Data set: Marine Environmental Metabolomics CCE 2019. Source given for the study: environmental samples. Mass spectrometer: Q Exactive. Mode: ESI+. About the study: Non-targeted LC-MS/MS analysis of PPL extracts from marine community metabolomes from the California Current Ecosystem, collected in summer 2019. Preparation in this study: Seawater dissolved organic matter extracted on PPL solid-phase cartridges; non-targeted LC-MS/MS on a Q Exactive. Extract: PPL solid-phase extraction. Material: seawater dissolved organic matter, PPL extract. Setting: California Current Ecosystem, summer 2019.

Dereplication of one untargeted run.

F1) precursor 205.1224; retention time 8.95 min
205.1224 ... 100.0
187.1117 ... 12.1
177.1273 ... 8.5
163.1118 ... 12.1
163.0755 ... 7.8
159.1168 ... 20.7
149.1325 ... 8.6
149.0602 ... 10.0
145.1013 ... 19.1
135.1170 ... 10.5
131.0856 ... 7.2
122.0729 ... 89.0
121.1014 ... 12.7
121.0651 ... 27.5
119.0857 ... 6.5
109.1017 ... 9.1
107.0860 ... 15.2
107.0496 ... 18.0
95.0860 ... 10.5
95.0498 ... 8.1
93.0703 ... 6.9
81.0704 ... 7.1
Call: Ion formula C13H17O2+; adduct and structure open. (p = 1.00).
Peak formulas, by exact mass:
  205.1224 = C13H17O2+ (precursor)
  187.1117 = C13H15O+ loss of H2O
  177.1273 = C12H17O+ loss of CO
  163.1118 = C11H15O+ loss of C2H2O
  163.0755 = C10H11O2+ loss of C3H6
  159.1168 = C12H15+ loss of CH2O2
  149.1325 = C11H17+ loss of C2O2
  149.0602 = C9H9O2+ loss of C4H8
  135.1170 = C10H15+ loss of C3H2O2
  131.0856 = C10H11+ loss of C3H6O2
  122.0729 = C8H10O+•
  121.0651 = C8H9O+ loss of C5H8O
  119.0857 = C9H11+ loss of C4H6O2
  109.1017 = C8H13+ loss of C5H4O2
  107.0860 = C8H11+ loss of C5H6O2
  107.0496 = C7H7O+ loss of C6H10O
  95.0860 = C7H11+
  95.0498 = C6H7O+
  93.0703 = C7H9+
  81.0704 = C6H9+

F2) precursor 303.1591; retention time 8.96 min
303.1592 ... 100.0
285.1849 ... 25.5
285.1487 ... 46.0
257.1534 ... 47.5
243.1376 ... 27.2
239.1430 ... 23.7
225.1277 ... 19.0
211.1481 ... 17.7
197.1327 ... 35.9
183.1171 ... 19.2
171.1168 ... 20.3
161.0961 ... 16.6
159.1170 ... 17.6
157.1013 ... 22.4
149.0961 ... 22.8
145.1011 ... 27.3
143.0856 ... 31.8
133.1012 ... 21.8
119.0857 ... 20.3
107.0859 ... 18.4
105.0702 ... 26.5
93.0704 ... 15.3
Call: Ion formula C18H23O4+; adduct and structure open. (p = 1.00).
Peak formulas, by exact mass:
  303.1592 = C18H23O4+ (precursor)
  285.1487 = C18H21O3+ loss of H2O
  257.1534 = C17H21O2+ loss of CH2O2
  239.1430 = C17H19O+ loss of CH2O2 + H2O
  225.1277 = C16H17O+ loss of C2H6O3
  211.1481 = C16H19+ loss of C2H4O4
  197.1327 = C15H17+
  183.1171 = C14H15+
  171.1168 = C13H15+
  161.0961 = C11H13O+
  159.1170 = C12H15+
  157.1013 = C12H13+
  149.0961 = C10H13O+
  143.0856 = C11H11+
  119.0857 = C9H11+
  107.0859 = C8H11+
  105.0702 = C8H9+
  93.0704 = C7H9+

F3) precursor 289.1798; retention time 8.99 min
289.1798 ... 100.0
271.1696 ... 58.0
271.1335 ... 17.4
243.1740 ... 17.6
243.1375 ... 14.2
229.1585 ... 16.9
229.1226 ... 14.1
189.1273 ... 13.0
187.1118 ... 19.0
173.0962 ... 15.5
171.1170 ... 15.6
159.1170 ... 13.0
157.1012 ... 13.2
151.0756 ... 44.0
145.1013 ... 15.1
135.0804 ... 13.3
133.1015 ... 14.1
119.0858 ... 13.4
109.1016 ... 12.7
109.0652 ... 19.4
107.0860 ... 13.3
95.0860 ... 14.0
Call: Ion formula C18H25O3+; adduct and structure open. (p = 1.00).
Peak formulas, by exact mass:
  289.1798 = C18H25O3+ (precursor)
  271.1696 = C18H23O2+ loss of H2O
  229.1585 = C16H21O+ loss of C2H4O2
  229.1226 = C15H17O2+ loss of C3H8O
  189.1273 = C13H17O+
  187.1118 = C13H15O+
  173.0962 = C12H13O+
  171.1170 = C13H15+
  159.1170 = C12H15+
  157.1012 = C12H13+
  151.0756 = C9H11O2+
  135.0804 = C9H11O+
  119.0858 = C9H11+
  109.1016 = C8H13+
  109.0652 = C7H9O+
  107.0860 = C8H11+
  95.0860 = C7H11+

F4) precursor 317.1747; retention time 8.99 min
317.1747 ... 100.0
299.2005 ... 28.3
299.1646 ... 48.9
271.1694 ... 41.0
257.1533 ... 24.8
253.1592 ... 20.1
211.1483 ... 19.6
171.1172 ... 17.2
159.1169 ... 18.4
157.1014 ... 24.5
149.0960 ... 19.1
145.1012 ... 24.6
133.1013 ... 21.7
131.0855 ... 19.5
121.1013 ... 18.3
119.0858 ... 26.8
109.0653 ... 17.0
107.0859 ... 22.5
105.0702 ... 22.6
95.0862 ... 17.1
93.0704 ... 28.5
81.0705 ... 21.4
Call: Ion formula C19H25O4+; adduct and structure open. (p = 1.00).
Peak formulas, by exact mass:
  317.1747 = C19H25O4+ (precursor)
  299.1646 = C19H23O3+ loss of H2O
  271.1694 = C18H23O2+ loss of CH2O2
  253.1592 = C18H21O+ loss of CH2O2 + H2O
  211.1483 = C16H19+
  171.1172 = C13H15+
  159.1169 = C12H15+
  157.1014 = C12H13+
  149.0960 = C10H13O+
  131.0855 = C10H11+
  119.0858 = C9H11+
  109.0653 = C7H9O+
  107.0859 = C8H11+
  105.0702 = C8H9+
  95.0862 = C7H11+
  93.0704 = C7H9+
  81.0705 = C6H9+

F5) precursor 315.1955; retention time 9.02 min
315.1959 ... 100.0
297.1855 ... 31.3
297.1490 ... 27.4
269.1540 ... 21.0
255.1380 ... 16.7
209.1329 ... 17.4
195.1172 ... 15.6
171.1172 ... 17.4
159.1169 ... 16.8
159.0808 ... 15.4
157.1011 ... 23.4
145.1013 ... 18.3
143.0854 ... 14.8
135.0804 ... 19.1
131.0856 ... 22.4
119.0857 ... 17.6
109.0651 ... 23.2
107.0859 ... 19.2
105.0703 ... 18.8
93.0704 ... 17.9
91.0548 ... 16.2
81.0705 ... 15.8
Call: Ion formula C20H27O3+; adduct and structure open. (p = 1.00).
Structure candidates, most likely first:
  4-Oxoretinoic acid, CC(C=CC1=C(C)C(=O)CCC1(C)C)=CC=CC(C)=CC(=O)O as [M+H]+ (12%)
  C=C1C(=O)OC2(C)CCC1CC1OC1(C)CCC=C(C)CCC2=O as [M+H-H2O]+ (3%)
  other (85%)
Peak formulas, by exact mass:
  315.1959 = C20H27O3+ (precursor)
  297.1855 = C20H25O2+ loss of H2O
  269.1540 = C18H21O2+ loss of C2H6O
  255.1380 = C17H19O2+ loss of C3H8O
  209.1329 = C16H17+
  195.1172 = C15H15+
  171.1172 = C13H15+
  159.1169 = C12H15+
  159.0808 = C11H11O+
  157.1011 = C12H13+
  143.0854 = C11H11+
  135.0804 = C9H11O+
  131.0856 = C10H11+
  119.0857 = C9H11+
  109.0651 = C7H9O+
  107.0859 = C8H11+
  105.0703 = C8H9+
  93.0704 = C7H9+
  91.0548 = C7H7+
  81.0705 = C6H9+

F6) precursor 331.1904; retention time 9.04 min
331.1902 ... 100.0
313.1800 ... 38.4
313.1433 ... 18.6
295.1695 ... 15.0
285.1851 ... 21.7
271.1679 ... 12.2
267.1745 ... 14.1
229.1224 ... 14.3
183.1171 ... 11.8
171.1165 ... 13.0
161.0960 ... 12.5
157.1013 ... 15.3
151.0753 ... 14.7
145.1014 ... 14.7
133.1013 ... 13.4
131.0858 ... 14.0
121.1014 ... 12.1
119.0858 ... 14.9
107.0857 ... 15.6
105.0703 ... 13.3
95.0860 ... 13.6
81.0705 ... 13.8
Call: Ion formula C20H27O4+; adduct and structure open. (p = 1.00).
Peak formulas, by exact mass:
  331.1902 = C20H27O4+ (precursor)
  313.1800 = C20H25O3+ loss of H2O
  295.1695 = C20H23O2+ loss of 2 H2O
  285.1851 = C19H25O2+ loss of CH2O2
  267.1745 = C19H23O+ loss of CH2O2 + H2O
  229.1224 = C15H17O2+
  183.1171 = C14H15+
  171.1165 = C13H15+
  161.0960 = C11H13O+
  157.1013 = C12H13+
  151.0753 = C9H11O2+
  131.0858 = C10H11+
  119.0858 = C9H11+
  107.0857 = C8H11+
  105.0703 = C8H9+
  95.0860 = C7H11+
  81.0705 = C6H9+

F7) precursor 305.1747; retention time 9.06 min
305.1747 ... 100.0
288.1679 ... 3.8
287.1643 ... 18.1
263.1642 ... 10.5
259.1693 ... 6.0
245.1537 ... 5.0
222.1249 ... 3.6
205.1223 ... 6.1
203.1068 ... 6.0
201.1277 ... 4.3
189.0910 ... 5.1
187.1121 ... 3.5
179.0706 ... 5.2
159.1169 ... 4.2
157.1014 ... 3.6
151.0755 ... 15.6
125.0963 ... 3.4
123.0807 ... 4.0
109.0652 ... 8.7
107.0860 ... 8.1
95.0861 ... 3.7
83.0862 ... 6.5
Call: Ion formula C18H25O4+; adduct and structure open. (p = 1.00).
Peak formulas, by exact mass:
  305.1747 = C18H25O4+ (precursor)
  287.1643 = C18H23O3+ loss of H2O
  263.1642 = C16H23O3+ loss of C2H2O
  259.1693 = C17H23O2+ loss of CH2O2
  245.1537 = C16H21O2+ loss of C2H4O2
  222.1249 = C13H18O3+•
  205.1223 = C13H17O2+
  203.1068 = C13H15O2+
  201.1277 = C14H17O+
  189.0910 = C12H13O2+
  187.1121 = C13H15O+
  179.0706 = C10H11O3+
  159.1169 = C12H15+
  157.1014 = C12H13+
  151.0755 = C9H11O2+
  125.0963 = C8H13O+
  123.0807 = C8H11O+
  109.0652 = C7H9O+
  107.0860 = C8H11+
  95.0861 = C7H11+
  83.0862 = C6H11+

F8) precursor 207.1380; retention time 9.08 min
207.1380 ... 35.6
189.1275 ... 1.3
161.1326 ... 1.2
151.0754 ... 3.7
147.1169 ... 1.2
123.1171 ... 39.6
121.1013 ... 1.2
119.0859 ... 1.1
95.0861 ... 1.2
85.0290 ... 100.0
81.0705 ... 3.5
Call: Ion formula C13H19O2+; adduct and structure open. (p = 1.00).
Peak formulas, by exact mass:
  207.1380 = C13H19O2+ (precursor)
  123.1171 = C9H15+ loss of C4H4O2
  85.0290 = C4H5O2+

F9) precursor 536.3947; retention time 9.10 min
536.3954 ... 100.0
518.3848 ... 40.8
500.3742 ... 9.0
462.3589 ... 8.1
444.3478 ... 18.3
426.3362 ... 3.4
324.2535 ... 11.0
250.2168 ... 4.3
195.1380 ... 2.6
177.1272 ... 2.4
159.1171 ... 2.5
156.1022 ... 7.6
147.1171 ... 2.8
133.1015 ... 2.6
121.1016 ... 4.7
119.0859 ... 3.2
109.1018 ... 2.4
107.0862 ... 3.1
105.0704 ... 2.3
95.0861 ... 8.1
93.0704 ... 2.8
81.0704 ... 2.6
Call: Ion formula C31H54NO6+; adduct and structure open. (p = 1.00).
Peak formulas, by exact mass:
  536.3954 = C31H54NO6+ (precursor)
  518.3848 = C31H52NO5+ loss of H2O
  500.3742 = C31H50NO4+ loss of 2 H2O
  462.3589 = C28H48NO4+ loss of C3H6O2
  444.3478 = C28H46NO3+ loss of C3H8O3
  324.2535 = C19H34NO3+
  250.2168 = C16H28NO+
  195.1380 = C12H19O2+
  177.1272 = C12H17O+
  159.1171 = C12H15+
  156.1022 = C8H14NO2+
  147.1171 = C11H15+
  119.0859 = C9H11+
  109.1018 = C8H13+
  107.0862 = C8H11+
  105.0704 = C8H9+
  95.0861 = C7H11+
  93.0704 = C7H9+
  81.0704 = C6H9+

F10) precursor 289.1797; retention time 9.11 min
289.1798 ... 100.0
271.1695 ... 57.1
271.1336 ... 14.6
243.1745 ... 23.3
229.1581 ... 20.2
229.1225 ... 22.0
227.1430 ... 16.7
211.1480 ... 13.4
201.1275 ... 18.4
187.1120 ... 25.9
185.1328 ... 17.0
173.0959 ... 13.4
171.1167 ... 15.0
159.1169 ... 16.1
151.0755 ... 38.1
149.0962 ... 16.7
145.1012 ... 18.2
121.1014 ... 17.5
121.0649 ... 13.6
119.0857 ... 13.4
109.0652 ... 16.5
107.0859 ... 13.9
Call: Ion formula C18H25O3+; adduct and structure open. (p = 1.00).
Peak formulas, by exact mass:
  289.1798 = C18H25O3+ (precursor)
  271.1695 = C18H23O2+ loss of H2O
  243.1745 = C17H23O+ loss of CH2O2
  229.1225 = C15H17O2+ loss of C3H8O
  227.1430 = C16H19O+ loss of C2H6O2
  211.1480 = C16H19+ loss of C2H6O3
  201.1275 = C14H17O+ loss of C4H8O2
  187.1120 = C13H15O+
  185.1328 = C14H17+
  173.0959 = C12H13O+
  171.1167 = C13H15+
  159.1169 = C12H15+
  151.0755 = C9H11O2+
  149.0962 = C10H13O+
  121.0649 = C8H9O+
  119.0857 = C9H11+
  109.0652 = C7H9O+
  107.0859 = C8H11+

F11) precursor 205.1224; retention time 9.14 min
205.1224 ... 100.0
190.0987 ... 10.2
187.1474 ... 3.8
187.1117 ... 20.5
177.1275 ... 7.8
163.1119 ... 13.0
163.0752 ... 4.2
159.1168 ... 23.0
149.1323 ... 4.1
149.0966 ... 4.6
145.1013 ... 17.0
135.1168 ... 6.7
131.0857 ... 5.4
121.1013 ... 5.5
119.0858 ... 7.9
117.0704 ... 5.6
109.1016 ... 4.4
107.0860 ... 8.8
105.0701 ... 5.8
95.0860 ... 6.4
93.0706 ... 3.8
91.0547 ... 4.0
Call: Ion formula C13H17O2+; adduct and structure open. (p = 1.00).
Peak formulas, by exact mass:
  205.1224 = C13H17O2+ (precursor)
  190.0987 = C12H14O2+•
  187.1117 = C13H15O+ loss of H2O
  177.1275 = C12H17O+ loss of CO
  163.1119 = C11H15O+ loss of C2H2O
  163.0752 = C10H11O2+ loss of C3H6
  159.1168 = C12H15+ loss of CH2O2
  149.1323 = C11H17+ loss of C2O2
  149.0966 = C10H13O+ loss of C3H4O
  135.1168 = C10H15+ loss of C3H2O2
  131.0857 = C10H11+ loss of C3H6O2
  119.0858 = C9H11+ loss of C4H6O2
  117.0704 = C9H9+ loss of C4H8O2
  109.1016 = C8H13+ loss of C5H4O2
  107.0860 = C8H11+ loss of C5H6O2
  105.0701 = C8H9+
  95.0860 = C7H11+
  93.0706 = C7H9+
  91.0547 = C7H7+

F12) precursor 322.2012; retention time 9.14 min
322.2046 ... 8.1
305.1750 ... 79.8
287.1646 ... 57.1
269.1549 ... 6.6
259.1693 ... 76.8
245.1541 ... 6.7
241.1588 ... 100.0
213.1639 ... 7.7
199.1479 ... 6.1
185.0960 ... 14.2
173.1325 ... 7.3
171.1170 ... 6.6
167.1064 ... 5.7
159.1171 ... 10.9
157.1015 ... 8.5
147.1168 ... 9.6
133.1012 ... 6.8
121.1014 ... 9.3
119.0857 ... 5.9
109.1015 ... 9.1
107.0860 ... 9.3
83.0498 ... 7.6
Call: C18H28NO4+; most likely C18H24O4 as [M+NH4]+. No structure assigned. (p = 0.98).
Structure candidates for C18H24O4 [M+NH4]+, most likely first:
  C=C1CCC(C2CC(=O)OC2=O)C(=O)CCC2C1CC2(C)C (12%)
  CC(C)=C1C(=O)OC2CCC3C(=C(C)C)C(=O)OC3CCC12 (4%)
  other (84%)
Peak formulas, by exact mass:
  322.2046 = C18H28NO4+ (precursor)
  305.1750 = C18H25O4+ loss of NH3
  287.1646 = C18H23O3+ loss of H2O + NH3
  269.1549 = C18H21O2+ loss of 2 H2O + NH3
  259.1693 = C17H23O2+ loss of CH5NO2
  245.1541 = C16H21O2+ loss of C2H7NO2
  241.1588 = C17H21O+ loss of CH7NO3
  213.1639 = C16H21+
  199.1479 = C15H19+
  173.1325 = C13H17+
  171.1170 = C13H15+
  167.1064 = C10H15O2+
  159.1171 = C12H15+
  157.1015 = C12H13+
  147.1168 = C11H15+
  119.0857 = C9H11+
  109.1015 = C8H13+
  107.0860 = C8H11+
  83.0498 = C5H7O+

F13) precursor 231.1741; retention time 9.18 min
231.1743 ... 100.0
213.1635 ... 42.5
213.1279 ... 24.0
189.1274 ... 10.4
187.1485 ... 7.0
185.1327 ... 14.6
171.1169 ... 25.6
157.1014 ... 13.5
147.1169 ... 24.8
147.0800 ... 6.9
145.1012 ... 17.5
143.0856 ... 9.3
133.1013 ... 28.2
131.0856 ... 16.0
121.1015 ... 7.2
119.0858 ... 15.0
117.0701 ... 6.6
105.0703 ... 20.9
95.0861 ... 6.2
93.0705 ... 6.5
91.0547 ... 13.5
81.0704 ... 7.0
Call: Ion formula C16H23O+; adduct and structure open. (p = 1.00).
Peak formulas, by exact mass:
  231.1743 = C16H23O+ (precursor)
  213.1635 = C16H21+ loss of H2O
  189.1274 = C13H17O+ loss of C3H6
  187.1485 = C14H19+ loss of C2H4O
  185.1327 = C14H17+ loss of C2H6O
  171.1169 = C13H15+ loss of C3H8O
  157.1014 = C12H13+ loss of C4H10O
  147.1169 = C11H15+ loss of C5H8O
  147.0800 = C10H11O+ loss of C6H12
  143.0856 = C11H11+ loss of C5H12O
  131.0856 = C10H11+
  119.0858 = C9H11+
  117.0701 = C9H9+
  105.0703 = C8H9+
  95.0861 = C7H11+
  93.0705 = C7H9+
  91.0547 = C7H7+
  81.0704 = C6H9+

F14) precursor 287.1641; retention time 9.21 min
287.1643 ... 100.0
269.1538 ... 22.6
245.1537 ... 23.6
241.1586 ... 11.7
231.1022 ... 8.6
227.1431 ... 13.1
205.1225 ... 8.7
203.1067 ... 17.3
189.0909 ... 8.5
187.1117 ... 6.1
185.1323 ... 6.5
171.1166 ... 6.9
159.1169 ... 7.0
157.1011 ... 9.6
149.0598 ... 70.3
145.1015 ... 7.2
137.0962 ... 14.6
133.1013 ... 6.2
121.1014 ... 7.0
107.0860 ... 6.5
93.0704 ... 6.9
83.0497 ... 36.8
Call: Ion formula C18H23O3+; adduct and structure open. (p = 1.00).
Peak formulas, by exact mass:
  287.1643 = C18H23O3+ (precursor)
  269.1538 = C18H21O2+ loss of H2O
  245.1537 = C16H21O2+ loss of C2H2O
  241.1586 = C17H21O+ loss of CH2O2
  231.1022 = C14H15O3+ loss of C4H8
  227.1431 = C16H19O+ loss of C2H4O2
  205.1225 = C13H17O2+ loss of C5H6O
  203.1067 = C13H15O2+ loss of C5H8O
  189.0909 = C12H13O2+ loss of C6H10O
  187.1117 = C13H15O+
  185.1323 = C14H17+
  171.1166 = C13H15+
  159.1169 = C12H15+
  157.1011 = C12H13+
  149.0598 = C9H9O2+
  137.0962 = C9H13O+
  107.0860 = C8H11+
  93.0704 = C7H9+
  83.0497 = C5H7O+

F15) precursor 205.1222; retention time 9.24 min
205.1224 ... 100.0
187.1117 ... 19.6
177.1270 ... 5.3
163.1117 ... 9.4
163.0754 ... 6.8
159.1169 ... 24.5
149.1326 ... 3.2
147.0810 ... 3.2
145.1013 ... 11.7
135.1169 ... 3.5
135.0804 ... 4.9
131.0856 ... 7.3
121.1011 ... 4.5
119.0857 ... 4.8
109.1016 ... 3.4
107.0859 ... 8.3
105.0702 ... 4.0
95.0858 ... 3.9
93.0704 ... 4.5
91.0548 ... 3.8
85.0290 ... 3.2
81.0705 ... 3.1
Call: Ion formula C13H17O2+; adduct and structure open. (p = 1.00).
Peak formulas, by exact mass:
  205.1224 = C13H17O2+ (precursor)
  187.1117 = C13H15O+ loss of H2O
  177.1270 = C12H17O+ loss of CO
  163.1117 = C11H15O+ loss of C2H2O
  163.0754 = C10H11O2+ loss of C3H6
  159.1169 = C12H15+ loss of CH2O2
  149.1326 = C11H17+ loss of C2O2
  147.0810 = C10H11O+ loss of C3H6O
  135.1169 = C10H15+ loss of C3H2O2
  135.0804 = C9H11O+ loss of C4H6O
  131.0856 = C10H11+ loss of C3H6O2
  119.0857 = C9H11+ loss of C4H6O2
  109.1016 = C8H13+ loss of C5H4O2
  107.0859 = C8H11+ loss of C5H6O2
  105.0702 = C8H9+
  95.0858 = C7H11+
  93.0704 = C7H9+
  91.0548 = C7H7+
  85.0290 = C4H5O2+
  81.0705 = C6H9+

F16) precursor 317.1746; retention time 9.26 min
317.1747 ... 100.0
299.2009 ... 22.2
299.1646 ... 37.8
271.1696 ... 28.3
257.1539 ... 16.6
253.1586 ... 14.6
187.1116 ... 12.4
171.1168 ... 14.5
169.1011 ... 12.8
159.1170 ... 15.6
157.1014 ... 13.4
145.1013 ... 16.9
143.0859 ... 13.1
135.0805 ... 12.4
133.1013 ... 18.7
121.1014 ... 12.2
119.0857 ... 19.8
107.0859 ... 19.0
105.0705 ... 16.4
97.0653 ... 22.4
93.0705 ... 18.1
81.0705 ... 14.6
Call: Ion formula C19H25O4+; adduct and structure open. (p = 0.99).
Peak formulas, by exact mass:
  317.1747 = C19H25O4+ (precursor)
  299.1646 = C19H23O3+ loss of H2O
  271.1696 = C18H23O2+ loss of CH2O2
  257.1539 = C17H21O2+ loss of C2H4O2
  253.1586 = C18H21O+ loss of CH2O2 + H2O
  187.1116 = C13H15O+
  171.1168 = C13H15+
  169.1011 = C13H13+
  159.1170 = C12H15+
  157.1014 = C12H13+
  143.0859 = C11H11+
  135.0805 = C9H11O+
  119.0857 = C9H11+
  107.0859 = C8H11+
  105.0705 = C8H9+
  97.0653 = C6H9O+
  93.0705 = C7H9+
  81.0705 = C6H9+

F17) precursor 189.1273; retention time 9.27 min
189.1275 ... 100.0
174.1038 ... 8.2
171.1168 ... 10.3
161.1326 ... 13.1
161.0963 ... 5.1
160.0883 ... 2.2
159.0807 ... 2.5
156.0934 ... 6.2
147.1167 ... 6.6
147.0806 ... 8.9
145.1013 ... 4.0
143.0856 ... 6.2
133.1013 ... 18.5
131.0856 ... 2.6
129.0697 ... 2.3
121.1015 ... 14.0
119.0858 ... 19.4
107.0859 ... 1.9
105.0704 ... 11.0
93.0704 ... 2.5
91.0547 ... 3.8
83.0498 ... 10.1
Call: Ion formula C13H17O+; adduct and structure open. (p = 1.00).
Peak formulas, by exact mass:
  189.1275 = C13H17O+ (precursor)
  174.1038 = C12H14O+•
  171.1168 = C13H15+ loss of H2O
  161.1326 = C12H17+ loss of CO
  161.0963 = C11H13O+ loss of C2H4
  160.0883 = C11H12O+•
  159.0807 = C11H11O+ loss of C2H6
  156.0934 = C12H12+•
  147.1167 = C11H15+ loss of C2H2O
  147.0806 = C10H11O+ loss of C3H6
  143.0856 = C11H11+ loss of C2H6O
  131.0856 = C10H11+ loss of C3H6O
  129.0697 = C10H9+ loss of C3H8O
  119.0858 = C9H11+ loss of C4H6O
  107.0859 = C8H11+ loss of C5H6O
  105.0704 = C8H9+ loss of C5H8O
  93.0704 = C7H9+ loss of C6H8O
  91.0547 = C7H7+ loss of C6H10O
  83.0498 = C5H7O+

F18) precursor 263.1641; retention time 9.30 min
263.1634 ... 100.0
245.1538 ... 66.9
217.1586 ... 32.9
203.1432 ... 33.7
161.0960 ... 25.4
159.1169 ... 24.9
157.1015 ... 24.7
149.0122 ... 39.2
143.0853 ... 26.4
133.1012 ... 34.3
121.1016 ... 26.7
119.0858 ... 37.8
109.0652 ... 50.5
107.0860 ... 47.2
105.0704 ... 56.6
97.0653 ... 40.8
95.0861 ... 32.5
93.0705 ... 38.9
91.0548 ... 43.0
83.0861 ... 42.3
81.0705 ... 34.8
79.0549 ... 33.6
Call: Ion formula C16H23O3+; adduct and structure open. (p = 1.00).
Peak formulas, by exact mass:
  263.1634 = C16H23O3+ (precursor)
  245.1538 = C16H21O2+ loss of H2O
  217.1586 = C15H21O+ loss of CH2O2
  203.1432 = C14H19O+ loss of C2H4O2
  161.0960 = C11H13O+
  159.1169 = C12H15+
  157.1015 = C12H13+
  143.0853 = C11H11+
  119.0858 = C9H11+
  109.0652 = C7H9O+
  107.0860 = C8H11+
  105.0704 = C8H9+
  97.0653 = C6H9O+
  95.0861 = C7H11+
  93.0705 = C7H9+
  91.0548 = C7H7+
  83.0861 = C6H11+
  81.0705 = C6H9+
  79.0549 = C6H7+

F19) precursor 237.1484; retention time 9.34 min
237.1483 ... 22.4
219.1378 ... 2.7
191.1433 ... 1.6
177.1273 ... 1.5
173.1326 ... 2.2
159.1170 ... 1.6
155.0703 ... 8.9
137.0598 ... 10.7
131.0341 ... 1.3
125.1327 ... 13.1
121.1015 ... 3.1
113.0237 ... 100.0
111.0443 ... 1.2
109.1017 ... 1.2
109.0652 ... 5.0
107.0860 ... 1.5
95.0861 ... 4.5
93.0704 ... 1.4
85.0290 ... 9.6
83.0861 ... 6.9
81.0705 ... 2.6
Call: Ion formula C14H21O3+; adduct and structure open. (p = 1.00).
Peak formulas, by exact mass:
  237.1483 = C14H21O3+ (precursor)
  155.0703 = C8H11O3+ loss of C6H10
  137.0598 = C8H9O2+
  125.1327 = C9H17+
  113.0237 = C5H5O3+
  109.0652 = C7H9O+
  95.0861 = C7H11+
  85.0290 = C4H5O2+
  83.0861 = C6H11+

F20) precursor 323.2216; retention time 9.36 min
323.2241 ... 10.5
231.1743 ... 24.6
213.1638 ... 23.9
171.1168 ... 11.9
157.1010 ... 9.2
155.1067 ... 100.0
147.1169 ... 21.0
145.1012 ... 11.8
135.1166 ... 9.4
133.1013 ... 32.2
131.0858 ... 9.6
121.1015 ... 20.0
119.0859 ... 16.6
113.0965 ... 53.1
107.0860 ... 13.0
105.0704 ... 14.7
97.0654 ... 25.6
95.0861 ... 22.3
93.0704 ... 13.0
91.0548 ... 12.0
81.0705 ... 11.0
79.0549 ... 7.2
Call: Best ion formula, uncertain: C19H31O4+. (p = 0.80).
Peak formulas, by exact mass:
  323.2241 = C19H31O4+ (precursor)
  231.1743 = C16H23O+ loss of C3H8O3
  213.1638 = C16H21+
  171.1168 = C13H15+
  157.1010 = C12H13+
  155.1067 = C9H15O2+
  147.1169 = C11H15+
  135.1166 = C10H15+
  131.0858 = C10H11+
  119.0859 = C9H11+
  113.0965 = C7H13O+
  107.0860 = C8H11+
  105.0704 = C8H9+
  97.0654 = C6H9O+
  95.0861 = C7H11+
  93.0704 = C7H9+
  91.0548 = C7H7+
  81.0705 = C6H9+
  79.0549 = C6H7+
